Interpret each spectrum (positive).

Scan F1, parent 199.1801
74.0966   100 <C4H12N+ loss of C7H11NO>
83.0857   9 <C6H11+ loss of C5H12N2O>
100.0757   32 <C5H10NO+ loss of C6H13N>
199.1800   27 <precursor>
Which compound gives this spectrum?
Ion C11H23N2O+, likely [M+H]+ of C11H22N2O; structure open. Likely class: Organic carbonic acids and derivatives. Estimated probability 0.96. RT 463 s.
Structure candidates for C11H22N2O [M+H]+, most likely first: 3-cyclohexyl-1,1-diethylurea, CCN(CC)C(=O)NC1CCCCC1: 20%; other: 80%

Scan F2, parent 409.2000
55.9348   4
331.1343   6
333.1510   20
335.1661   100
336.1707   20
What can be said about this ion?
No confident match or formula. RT 468 s.

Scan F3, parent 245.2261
67.0545   9 <C5H7+ loss of C13H22>
81.0700   15 <C6H9+ loss of C12H20>
91.0542   8 <C7H7+ loss of C11H22>
93.0699   13 <C7H9+ loss of C11H20>
95.0855   16 <C7H11+ loss of C11H18>
105.0698   8 <C8H9+ loss of C10H20>
107.0854   11 <C8H11+ loss of C10H18>
119.0854   15 <C9H11+ loss of C9H18>
121.1012   20 <C9H13+ loss of C9H16>
133.1010   22 <C10H13+ loss of C8H16>
135.1169   10 <C10H15+ loss of C8H14>
147.1167   18 <C11H15+ loss of C7H14>
149.1326   9 <C11H17+ loss of C7H12>
161.1324   29 <C12H17+ loss of C6H12>
163.1479   16 <C12H19+ loss of C6H10>
175.1482   18 <C13H19+ loss of C5H10>
189.1634   8 <C14H21+ loss of C4H8>
245.2262   100 <precursor>
Best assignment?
The ion is C18H29+. Estimated probability 1.00. RT 471 s.

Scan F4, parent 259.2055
82.0169   6
98.0052   6
105.0700   14 <C8H9+ loss of C10H18O>
107.0859   8 <C8H11+ loss of C10H16O>
129.0699   12 <C10H9+ loss of C8H18O>
131.0856   8 <C10H11+ loss of C8H16O>
141.0703   8 <C11H9+ loss of C7H18O>
143.0858   9 <C11H11+ loss of C7H16O>
145.1007   12 <C11H13+ loss of C7H14O>
147.1165   7 <C11H15+ loss of C7H12O>
161.1328   14 <C12H17+ loss of C6H10O>
171.1162   8 <C13H15+ loss of C5H12O>
173.1331   9 <C13H17+ loss of C5H10O>
175.1482   9 <C13H19+ loss of C5H8O>
185.1325   7 <C14H17+ loss of C4H10O>
189.1279   16 <C13H17O+ loss of C5H10>
241.1956   28 <C18H25+ loss of H2O>
259.2053   100 <precursor>
Which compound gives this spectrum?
The ion is C18H27O+. Another ion of the same compound would help confirm this. Estimated probability 0.97. RT 481 s.

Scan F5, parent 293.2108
67.0546   12 <C5H7+>
69.0701   2 <C5H9+>
79.0545   1 <C6H7+>
81.0700   21 <C6H9+>
83.0856   2 <C6H11+>
93.0700   4 <C7H9+>
95.0855   18 <C7H11+ loss of C11H18O3>
107.0854   4 <C8H11+ loss of C10H18O3>
109.1010   11 <C8H13+ loss of C10H16O3>
119.0857   2 <C9H11+ loss of C9H18O3>
121.1010   4 <C9H13+ loss of C9H16O3>
123.1168   3 <C9H15+ loss of C9H14O3>
131.0857   1 <C10H11+ loss of C8H18O3>
135.1167   2 <C10H15+ loss of C8H14O3>
137.1324   4 <C10H17+ loss of C8H12O3>
165.1280   2 <C11H17O+ loss of C7H12O2>
261.2218   2
293.2110   100 <precursor>
What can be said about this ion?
The ion is C18H29O3+. Estimated probability 0.97. RT 481 s.

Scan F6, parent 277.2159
67.0546   27 <C5H7+>
69.0702   17 <C5H9+>
79.0544   32 <C6H7+ loss of C12H22O2>
81.0700   40 <C6H9+ loss of C12H20O2>
91.0542   15 <C7H7+ loss of C11H22O2>
93.0699   64 <C7H9+ loss of C11H20O2>
95.0492   18 <C6H7O+ loss of C12H22O>
95.0855   27 <C7H11+ loss of C11H18O2>
105.0698   16 <C8H9+ loss of C10H20O2>
107.0855   40 <C8H11+ loss of C10H18O2>
119.0856   17 <C9H11+ loss of C9H18O2>
121.1012   34 <C9H13+ loss of C9H16O2>
133.1013   17 <C10H13+ loss of C8H16O2>
135.1168   45 <C10H15+ loss of C8H14O2>
147.1169   17 <C11H15+ loss of C7H14O2>
149.1326   18 <C11H17+ loss of C7H12O2>
151.1119   18 <C10H15O+ loss of C8H14O>
277.2159   100 <precursor>
Annotation?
The ion is C18H29O2+. Estimated probability 1.00. RT 482 s.

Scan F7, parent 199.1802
74.0966   100 <C4H12N+ loss of C7H11NO>
100.0757   33 <C5H10NO+ loss of C6H13N>
199.1803   24 <precursor>
What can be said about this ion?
Ion C11H23N2O+, likely [M+H]+ of C11H22N2O; structure open. Likely class: Organic carbonic acids and derivatives. Estimated probability 0.96. RT 493 s.
Structure candidates for C11H22N2O [M+H]+, most likely first: 3-cyclohexyl-1,1-diethylurea, CCN(CC)C(=O)NC1CCCCC1: 20%; other: 80%

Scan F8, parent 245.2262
67.0546   15 <C5H7+ loss of C13H22>
81.0699   11 <C6H9+ loss of C12H20>
91.0542   6 <C7H7+ loss of C11H22>
93.0699   17 <C7H9+ loss of C11H20>
95.0855   17 <C7H11+ loss of C11H18>
105.0698   7 <C8H9+ loss of C10H20>
107.0857   14 <C8H11+ loss of C10H18>
109.1010   12 <C8H13+ loss of C10H16>
119.0856   14 <C9H11+ loss of C9H18>
121.1014   26 <C9H13+ loss of C9H16>
133.1010   18 <C10H13+ loss of C8H16>
135.1166   7 <C10H15+ loss of C8H14>
147.1169   22 <C11H15+ loss of C7H14>
149.1324   17 <C11H17+ loss of C7H12>
161.1325   31 <C12H17+ loss of C6H12>
163.1481   22 <C12H19+ loss of C6H10>
175.1482   20 <C13H19+ loss of C5H10>
245.2264   100 <precursor>
Which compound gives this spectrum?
The ion is C18H29+. Estimated probability 1.00. RT 502 s.

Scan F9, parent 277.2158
67.0546   34 <C5H7+>
69.0702   20 <C5H9+>
79.0544   27 <C6H7+ loss of C12H22O2>
81.0699   44 <C6H9+ loss of C12H20O2>
93.0699   63 <C7H9+ loss of C11H20O2>
95.0491   17 <C6H7O+ loss of C12H22O>
95.0855   32 <C7H11+ loss of C11H18O2>
105.0695   22 <C8H9+ loss of C10H20O2>
107.0854   41 <C8H11+ loss of C10H18O2>
119.0854   15 <C9H11+ loss of C9H18O2>
121.1012   34 <C9H13+ loss of C9H16O2>
135.1166   43 <C10H15+ loss of C8H14O2>
147.1171   17 <C11H15+ loss of C7H14O2>
149.1324   21 <C11H17+ loss of C7H12O2>
151.1117   16 <C10H15O+ loss of C8H14O>
161.1322   16 <C12H17+ loss of C6H12O2>
179.1435   15 <C12H19O+ loss of C6H10O>
277.2157   100 <precursor>
What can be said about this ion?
The ion is C18H29O2+. Estimated probability 1.00. RT 512 s.

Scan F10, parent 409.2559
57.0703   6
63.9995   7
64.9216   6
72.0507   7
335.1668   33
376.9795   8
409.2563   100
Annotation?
Unknown. RT 512 s.

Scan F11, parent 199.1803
74.0966   100 <C4H12N+ loss of C7H11NO>
83.0857   7 <C6H11+ loss of C5H12N2O>
100.0756   30 <C5H10NO+ loss of C6H13N>
199.1801   27 <precursor>
Annotation?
Ion C11H23N2O+, likely [M+H]+ of C11H22N2O; structure open. Likely class: Organic carbonic acids and derivatives. Estimated probability 0.96. RT 523 s.
Structure candidates for C11H22N2O [M+H]+, most likely first: 3-cyclohexyl-1,1-diethylurea, CCN(CC)C(=O)NC1CCCCC1: 20%; other: 80%

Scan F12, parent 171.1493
55.0547   6 <C4H7+ loss of C5H12N2O>
72.0447   71 <C3H6NO+ loss of C6H13N>
83.0857   16 <C6H11+ loss of C3H8N2O>
89.0710   100 <C3H9N2O+ loss of C6H10>
92.0495   4 <C6H6N+ loss of C3H13NO>
93.0574   5
171.1493   96 <precursor>
Which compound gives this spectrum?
Ion C9H19N2O+, likely [M+H]+ of C9H18N2O; structure open. Estimated probability 0.90. RT 526 s.
Structure candidates for C9H18N2O [M+H]+, most likely first: 3-Cyclohexyl-1,1-dimethylurea, CN(C)C(=O)NC1CCCCC1: 28%; other: 72%

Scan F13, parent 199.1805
74.0967   100 <C4H12N+ loss of C7H11NO>
83.0857   5 <C6H11+ loss of C5H12N2O>
90.9768   6
100.0757   32 <C5H10NO+ loss of C6H13N>
199.1802   26 <precursor>
Annotation?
Ion C11H23N2O+, likely [M+H]+ of C11H22N2O; structure open. Likely class: Organic carbonic acids and derivatives. Estimated probability 0.96. RT 553 s.
Structure candidates for C11H22N2O [M+H]+, most likely first: 3-cyclohexyl-1,1-diethylurea, CCN(CC)C(=O)NC1CCCCC1: 20%; other: 80%

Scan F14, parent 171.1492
55.0548   7 <C4H7+ loss of C5H12N2O>
72.0447   74 <C3H6NO+ loss of C6H13N>
83.0856   19 <C6H11+ loss of C3H8N2O>
89.0710   100 <C3H9N2O+ loss of C6H10>
92.0494   6 <C6H6N+ loss of C3H13NO>
93.0573   5
171.1493   97 <precursor>
What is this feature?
Ion C9H19N2O+, likely [M+H]+ of C9H18N2O; structure open. Estimated probability 0.90. RT 556 s.
Structure candidates for C9H18N2O [M+H]+, most likely first: 3-Cyclohexyl-1,1-dimethylurea, CN(C)C(=O)NC1CCCCC1: 28%; other: 72%

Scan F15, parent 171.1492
55.0547   4 <C4H7+ loss of C5H12N2O>
72.0446   75 <C3H6NO+ loss of C6H13N>
83.0855   18 <C6H11+ loss of C3H8N2O>
89.0710   100 <C3H9N2O+ loss of C6H10>
121.9440   5
149.0397   5
171.1491   100 <precursor>
Which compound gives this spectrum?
Ion C9H19N2O+, likely [M+H]+ of C9H18N2O; structure open. Estimated probability 0.90. RT 586 s.
Structure candidates for C9H18N2O [M+H]+, most likely first: 3-Cyclohexyl-1,1-dimethylurea, CN(C)C(=O)NC1CCCCC1: 28%; other: 72%

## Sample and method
Organism: Mus musculus
MS platform: Q Exactive
Preparation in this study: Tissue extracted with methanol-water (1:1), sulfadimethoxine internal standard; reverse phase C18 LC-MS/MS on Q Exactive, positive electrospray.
Extract: methanol-water (1:1)
Method: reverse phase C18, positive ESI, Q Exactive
Material: ileum
Title: ABX 3D Mouse Plates 1-16
Keywords: 3DMouse
